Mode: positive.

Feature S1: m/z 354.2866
# ++++ [over 60%]
103.076 [C5H11O2+]
# ++ [5 to 25%]
59.050 [C3H7O+], 87.045 [C4H7O2+], 175.133 [C9H19O3+]
# + [up to 5%]
89.061, 101.097, 104.079, 119.071, 163.133, 354.286 [C17H40NO6+ precursor]
Assignment: Ion C17H40NO6+, likely [M+NH4]+ of C17H36O6; structure open. Likely class: Organooxygen compounds. Estimated probability 0.95. tR 358 s.
Ranked candidates for C17H36O6 [M+NH4]+: CCCCOCCOCCOCOCCOCCOCCCC, p=0.42; not listed, p=0.58

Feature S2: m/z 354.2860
# ++++ [over 60%]
103.076 [C5H11O2+]
# ++ [5 to 25%]
59.050 [C3H7O+], 87.045 [C4H7O2+], 175.133 [C9H19O3+]
# + [up to 5%]
89.060, 101.097, 104.079, 119.071, 163.133, 354.286 [C17H40NO6+ precursor]
Assignment: Ion C17H40NO6+, likely [M+NH4]+ of C17H36O6; structure open. Likely class: Organooxygen compounds. Estimated probability 0.95. tR 341 s.
Ranked candidates for C17H36O6 [M+NH4]+: CCCCOCCOCCOCOCCOCCOCCCC, p=0.42; not listed, p=0.58

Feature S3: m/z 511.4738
# ++++ [over 60%]
57.071 [C4H9+], 71.086 [C5H11+]
# +++ [25 to 60%]
85.102 [C6H13+], 101.060 [C5H9O2+], 111.045 [C6H7O2+], 129.055 [C6H9O3+], 147.065 [C6H11O4+], 311.259 [C19H35O3+]
# ++ [5 to 25%]
59.061, 83.050 [C5H7O+], 88.113, 89.060, 91.931, 99.117 [C7H15+], 104.108, 184.074
# + [up to 5%]
55.055, 69.071, 73.029, 97.102, 111.117, 113.133, 127.148, 133.086, 311.293, 327.203, 329.268
Assignment: The ion is C32H63O4+. Likely class: Fatty Acyls. Estimated probability 0.99. tR 366 s.

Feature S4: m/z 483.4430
# ++++ [over 60%]
57.071 [C4H9+], 71.086 [C5H11+]
# +++ [25 to 60%]
59.061, 85.102 [C6H13+], 101.060 [C5H9O2+], 102.128, 111.044 [C6H7O2+], 129.055 [C6H9O3+], 147.066 [C6H11O4+], 297.243 [C18H33O3+]
# ++ [5 to 25%]
88.113, 89.060, 91.932, 97.102 [C7H13+], 267.148, 283.177, 314.674, 453.334
# + [up to 5%]
55.055 [C4H7+], 73.029 [C3H5O2+], 155.179
Assignment: Ion C30H59O4+, likely [M+H]+ of C30H58O4; structure open. Likely class: Fatty Acyls. Estimated probability 0.96. tR 353 s.
Ranked candidates for C30H58O4 [M+H]+: bis(10-methylundecyl) hexanedioate, CC(C)CCCCCCCCCOC(=O)CCCCC(=O)OCCCCCCCCCC(C)C, p=0.24; didodecyl hexanedioate, CCCCCCCCCCCCOC(=O)CCCCC(=O)OCCCCCCCCCCCC, p=0.09; bis(2-ethyldecyl) hexanedioate, CCCCCCCCC(CC)COC(=O)CCCCC(=O)OCC(CC)CCCCCCCC, p=0.05; bis(2-butyloctyl) hexanedioate, CCCCCCC(CCCC)COC(=O)CCCCC(=O)OCC(CCCC)CCCCCC, p=0.04; not listed, p=0.58

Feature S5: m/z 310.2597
# ++++ [over 60%]
103.076 [C5H11O2+]
# +++ [25 to 60%]
59.050 [C3H7O+]
# ++ [5 to 25%]
57.071 [C4H9+], 75.045 [C3H7O2+], 87.045 [C4H7O2+], 91.931, 119.071 [C5H11O3+], 131.107 [C7H15O2+], 175.133, 209.118, 228.232 [C14H30NO+]
# + [up to 5%]
69.071, 81.071, 101.097, 104.079, 237.113
Assignment: Ion C15H36NO5+, likely [M+NH4]+ of C15H32O5; structure open. Likely class: Organooxygen compounds. Estimated probability 0.97. tR 343 s.
Ranked candidates for C15H32O5 [M+NH4]+: CCCCOCCOCCOCOCCOCCCC (in silico), p=0.19; not listed, p=0.81

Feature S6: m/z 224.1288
# ++++ [over 60%]
224.128 [C12H18NO3+ precursor]
# +++ [25 to 60%]
93.071 [C7H9+], 165.055 [C9H9O3+]
# ++ [5 to 25%]
58.066 [C3H8N+], 60.082 [C3H10N+], 79.055 [C6H7+], 91.055 [C7H7+], 91.932, 102.128, 121.065 [C8H9O+], 138.985, 142.035, 149.024, 156.011, 180.011, 183.092, 197.038
# + [up to 5%]
88.113 [C5H14N+], 119.019, 119.050 [C8H7O+], 138.001, 141.014, 150.026, 160.046, 163.968, 164.030, 166.065, 182.041
Assignment: The ion is C12H18NO3+. Estimated probability 1.00. tR 345 s.

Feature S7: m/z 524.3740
# ++++ [over 60%]
104.108 [C5H14NO+], 184.074 [C5H15NO4P+]
# +++ [25 to 60%]
86.097 [C5H12N+], 524.371 [C26H55NO7P+ precursor]
# ++ [5 to 25%]
60.082 [C3H10N+], 125.000 [C2H6O4P+]
# + [up to 5%]
57.071, 59.061, 71.086, 73.029, 89.060, 185.077, 506.363 [C26H53NO6P+]
Assignment: Level 3: LPC 18:0 | C26H54NO7P | [M+H]+. tR 361 s.

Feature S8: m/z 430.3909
# ++++ [over 60%]
430.390 [C25H52NO4+ precursor]
# +++ [25 to 60%]
174.149 [C9H20NO2+], 297.280 [C19H37O2+]
# ++ [5 to 25%]
57.071 [C4H9+], 59.061, 71.086 [C5H11+], 81.070 [C6H9+], 83.086 [C6H11+], 85.102 [C6H13+], 90.977, 95.086 [C7H11+], 98.097 [C6H12N+], 109.102 [C8H13+], 116.107 [C6H14NO+], 156.139 [C9H18NO+], 298.282
# + [up to 5%]
67.055, 69.071 [C5H9+], 85.065 [C5H9O+], 88.113, 91.928, 91.934, 97.102, 114.091, 126.026, 158.964, 206.128, 226.952
Assignment: Ion C25H52NO4+, likely [M+H]+ of C25H51NO4; structure open. Likely class: Fatty Acyls. Estimated probability 0.95. tR 351 s.
Ranked candidates for C25H51NO4 [M+H]+: CCCCCCCCCCCCCCCC(=O)OC(C)CN(CC(C)O)CC(C)O (in silico), p=0.19; not listed, p=0.81

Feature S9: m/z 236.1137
# ++++ [over 60%]
118.123, 159.065 [C7H11O4+]
# +++ [25 to 60%]
113.060 [C6H9O2+], 194.154
# ++ [5 to 25%]
57.034 [C3H5O+], 57.071 [C4H9+], 91.928, 103.076 [C5H11O2+], 104.071, 116.968, 195.036, 195.157, 196.171
# + [up to 5%]
55.952, 56.894
Assignment: The ion is C9H18NO6+. Estimated probability 0.98. tR 346 s.

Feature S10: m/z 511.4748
# ++++ [over 60%]
57.071 [C4H9+], 71.086 [C5H11+], 85.102 [C6H13+]
# +++ [25 to 60%]
101.061 [C5H9O2+], 104.108, 111.045 [C6H7O2+], 129.055 [C6H9O3+], 147.065 [C6H11O4+], 311.258 [C19H35O3+]
# ++ [5 to 25%]
55.055 [C4H7+], 59.061, 83.050 [C5H7O+], 88.113, 89.060, 91.929, 99.118 [C7H15+], 113.133 [C8H17+], 184.074, 511.475 [C32H63O4+ precursor]
# + [up to 5%]
73.029, 86.097, 97.101, 105.111, 111.117, 127.148, 133.086, 312.260, 329.269
Assignment: The ion is C32H63O4+. Likely class: Fatty Acyls. Estimated probability 0.99. tR 357 s.

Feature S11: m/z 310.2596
# ++++ [over 60%]
103.076 [C5H11O2+]
# +++ [25 to 60%]
59.050 [C3H7O+]
# ++ [5 to 25%]
57.071 [C4H9+], 87.045 [C4H7O2+], 91.928, 131.107 [C7H15O2+], 209.118
# + [up to 5%]
91.935, 101.097, 104.079, 119.071, 163.133, 175.133, 237.112, 270.279
Assignment: Ion C15H36NO5+, likely [M+NH4]+ of C15H32O5; structure open. Likely class: Organooxygen compounds. Estimated probability 0.97. tR 364 s.
Ranked candidates for C15H32O5 [M+NH4]+: CCCCOCCOCCOCOCCOCCCC (in silico), p=0.19; not listed, p=0.81

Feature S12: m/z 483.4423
# ++++ [over 60%]
57.071 [C4H9+], 71.086 [C5H11+], 85.102 [C6H13+]
# +++ [25 to 60%]
59.061, 88.113, 89.060, 101.060 [C5H9O2+], 111.045 [C6H7O2+], 129.055 [C6H9O3+], 147.066 [C6H11O4+]
# ++ [5 to 25%]
55.055 [C4H7+], 80.879, 83.050 [C5H7O+], 91.928, 91.933, 99.118 [C7H15+], 102.128, 104.108, 113.133 [C8H17+], 133.086, 283.177, 297.244 [C18H33O3+]
# + [up to 5%]
315.257 [C18H35O4+]
Assignment: Ion C30H59O4+, likely [M+H]+ of C30H58O4; structure open. Likely class: Fatty Acyls. Estimated probability 0.96. tR 363 s.
Ranked candidates for C30H58O4 [M+H]+: bis(10-methylundecyl) hexanedioate, CC(C)CCCCCCCCCOC(=O)CCCCC(=O)OCCCCCCCCCC(C)C, p=0.24; didodecyl hexanedioate, CCCCCCCCCCCCOC(=O)CCCCC(=O)OCCCCCCCCCCCC, p=0.09; bis(2-ethyldecyl) hexanedioate, CCCCCCCCC(CC)COC(=O)CCCCC(=O)OCC(CC)CCCCCCCC, p=0.05; bis(2-butyloctyl) hexanedioate, CCCCCCC(CCCC)COC(=O)CCCCC(=O)OCC(CCCC)CCCCCC, p=0.04; not listed, p=0.58

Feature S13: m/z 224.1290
# ++++ [over 60%]
224.129 [C12H18NO3+ precursor]
# +++ [25 to 60%]
93.071 [C7H9+], 102.128, 165.055 [C9H9O3+]
# ++ [5 to 25%]
58.066 [C3H8N+], 60.081 [C3H10N+], 79.055 [C6H7+], 91.055 [C7H7+], 121.065 [C8H9O+], 149.024, 183.092
# + [up to 5%]
88.113 [C5H14N+], 90.978, 94.074, 95.050, 100.113 [C6H14N+], 107.086, 119.019, 119.050, 138.001, 138.985, 142.035, 146.924, 149.096, 150.027, 156.011, 164.029, 182.041
Assignment: The ion is C12H18NO3+. Estimated probability 1.00. tR 361 s.

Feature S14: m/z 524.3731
# ++++ [over 60%]
104.108 [C5H14NO+], 184.074 [C5H15NO4P+]
# +++ [25 to 60%]
524.372 [C26H55NO7P+ precursor]
# ++ [5 to 25%]
59.061, 60.082 [C3H10N+], 86.097 [C5H12N+], 125.000 [C2H6O4P+], 506.361 [C26H53NO6P+]
# + [up to 5%]
105.111, 185.078
Assignment: Fragments are those of a lysophosphatidylcholine. Mass fits LPC 18:0, C26H54NO7P, as [M+H]+. tR 344 s.

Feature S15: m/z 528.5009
# ++++ [over 60%]
57.071 [C4H9+], 59.061, 71.086 [C5H11+], 85.102 [C6H13+], 256.264 [C16H34NO+]
# +++ [25 to 60%]
88.113, 101.060 [C5H9O2+], 111.045 [C6H7O2+], 129.055 [C6H9O3+], 311.258, 511.472 [C32H63O4+]
# ++ [5 to 25%]
72.090, 83.050 [C5H7O+], 89.060, 91.929, 91.933, 102.129, 113.133 [C8H17+], 147.065 [C6H11O4+], 329.268 [C19H37O4+]
# + [up to 5%]
99.117 [C7H15+], 301.801, 371.984
Assignment: The ion is C32H66NO4+. Likely class: Fatty Acyls. Estimated probability 0.95. tR 356 s.

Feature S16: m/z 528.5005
# ++++ [over 60%]
57.071 [C4H9+], 59.061, 71.086 [C5H11+], 85.102 [C6H13+]
# +++ [25 to 60%]
88.113, 101.060 [C5H9O2+], 111.044 [C6H7O2+], 129.055 [C6H9O3+], 147.066 [C6H11O4+], 311.259
# ++ [5 to 25%]
89.060, 91.928, 91.933, 99.117 [C7H15+], 312.262, 329.271 [C19H37O4+], 511.471
# + [up to 5%]
61.948, 83.050 [C5H7O+], 89.860, 102.128, 110.025, 154.120, 257.025
Assignment: The ion is C32H66NO4+. Likely class: Fatty Acyls. Estimated probability 0.95. tR 365 s.

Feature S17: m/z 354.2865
# ++++ [over 60%]
103.076 [C5H11O2+]
# ++ [5 to 25%]
59.050 [C3H7O+], 87.045 [C4H7O2+], 175.133 [C9H19O3+]
# + [up to 5%]
89.060, 101.097, 104.079, 119.071, 163.133, 354.286 [C17H40NO6+ precursor]
Assignment: Ion C17H40NO6+, likely [M+NH4]+ of C17H36O6; structure open. Likely class: Organooxygen compounds. Estimated probability 0.95. tR 349 s.
Ranked candidates for C17H36O6 [M+NH4]+: CCCCOCCOCCOCOCCOCCOCCCC, p=0.42; not listed, p=0.58

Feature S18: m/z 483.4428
# ++++ [over 60%]
57.071 [C4H9+], 71.086 [C5H11+], 85.102 [C6H13+], 102.128
# +++ [25 to 60%]
59.061, 88.113, 101.060 [C5H9O2+], 111.045 [C6H7O2+], 129.055 [C6H9O3+], 147.065 [C6H11O4+]
# ++ [5 to 25%]
69.071 [C5H9+], 83.050 [C5H7O+], 89.060, 91.928, 91.934, 95.086 [C7H11+], 97.102 [C7H13+], 99.117 [C7H15+], 109.101 [C8H13+], 133.086, 283.176, 297.243 [C18H33O3+], 327.152, 403.360 [C27H47O2+]
# + [up to 5%]
55.055 [C4H7+], 79.977, 81.070 [C6H9+], 311.996
Assignment: Ion C30H59O4+, likely [M+H]+ of C30H58O4; structure open. Likely class: Fatty Acyls. Estimated probability 0.95. tR 344 s.
Ranked candidates for C30H58O4 [M+H]+: bis(10-methylundecyl) hexanedioate, CC(C)CCCCCCCCCOC(=O)CCCCC(=O)OCCCCCCCCCC(C)C, p=0.24; didodecyl hexanedioate, CCCCCCCCCCCCOC(=O)CCCCC(=O)OCCCCCCCCCCCC, p=0.09; bis(2-ethyldecyl) hexanedioate, CCCCCCCCC(CC)COC(=O)CCCCC(=O)OCC(CC)CCCCCCCC, p=0.05; bis(2-butyloctyl) hexanedioate, CCCCCCC(CCCC)COC(=O)CCCCC(=O)OCC(CCCC)CCCCCC, p=0.04; not listed, p=0.58

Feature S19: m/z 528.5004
# ++++ [over 60%]
57.071 [C4H9+], 59.061, 71.086 [C5H11+], 85.102 [C6H13+]
# +++ [25 to 60%]
88.113, 101.061 [C5H9O2+], 111.045 [C6H7O2+], 129.055 [C6H9O3+], 147.066 [C6H11O4+], 311.259
# ++ [5 to 25%]
83.050 [C5H7O+], 91.931, 99.117 [C7H15+], 102.129, 118.087, 312.264, 329.270 [C19H37O4+], 511.472 [C32H63O4+]
# + [up to 5%]
55.055 [C4H7+], 56.945, 58.074, 72.090, 89.060, 113.133 [C8H17+], 216.184, 295.938, 516.464
Assignment: The ion is C32H66NO4+. Likely class: Fatty Acyls. Estimated probability 0.95. tR 342 s.

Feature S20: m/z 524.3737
# ++++ [over 60%]
104.108 [C5H14NO+], 184.074 [C5H15NO4P+]
# +++ [25 to 60%]
86.097 [C5H12N+], 524.372 [C26H55NO7P+ precursor]
# ++ [5 to 25%]
59.061, 60.082 [C3H10N+], 125.000 [C2H6O4P+], 506.363 [C26H53NO6P+]
# + [up to 5%]
57.071, 71.086, 73.029, 89.060, 105.111, 185.077
Assignment: [M+H]+ of LPC 18:0, C26H54NO7P (rule-based lipid annotation). tR 352 s.

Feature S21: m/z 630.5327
# ++++ [over 60%]
59.061 [C2H7N2+], 630.531 [C35H67F3N5O+ precursor]
# +++ [25 to 60%]
74.061 [C3H8NO+]
# ++ [5 to 25%]
88.113 [C5H14N+], 89.060, 91.932, 98.097 [C6H12N+], 140.108 [C8H14NO+], 147.081 [C10H11O+], 225.119 [C12H15F2N2+], 364.284 [C20H37F3NO+], 383.945, 518.407 [C27H51F3N5O+]
Assignment: Formula C35H66F3N5O ([M+H]+), rings plus double bonds: 4. No structure assigned. tR 345 s.

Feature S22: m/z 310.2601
# ++++ [over 60%]
103.076 [C5H11O2+]
# +++ [25 to 60%]
59.050 [C3H7O+]
# ++ [5 to 25%]
57.071 [C4H9+], 87.045 [C4H7O2+], 104.080, 131.107 [C7H15O2+], 209.117
# + [up to 5%]
69.071, 81.071, 89.060, 91.928, 91.934, 93.071, 95.086, 101.097, 119.086, 121.102, 163.134, 175.133, 237.113
Assignment: Ion C15H36NO5+, likely [M+NH4]+ of C15H32O5; structure open. Likely class: Organooxygen compounds. Estimated probability 0.97. tR 353 s.
Ranked candidates for C15H32O5 [M+NH4]+: CCCCOCCOCCOCOCCOCCCC (in silico), p=0.19; not listed, p=0.81

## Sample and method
Organism: Homo sapiens
Instrument: Q-Exactive
Preparation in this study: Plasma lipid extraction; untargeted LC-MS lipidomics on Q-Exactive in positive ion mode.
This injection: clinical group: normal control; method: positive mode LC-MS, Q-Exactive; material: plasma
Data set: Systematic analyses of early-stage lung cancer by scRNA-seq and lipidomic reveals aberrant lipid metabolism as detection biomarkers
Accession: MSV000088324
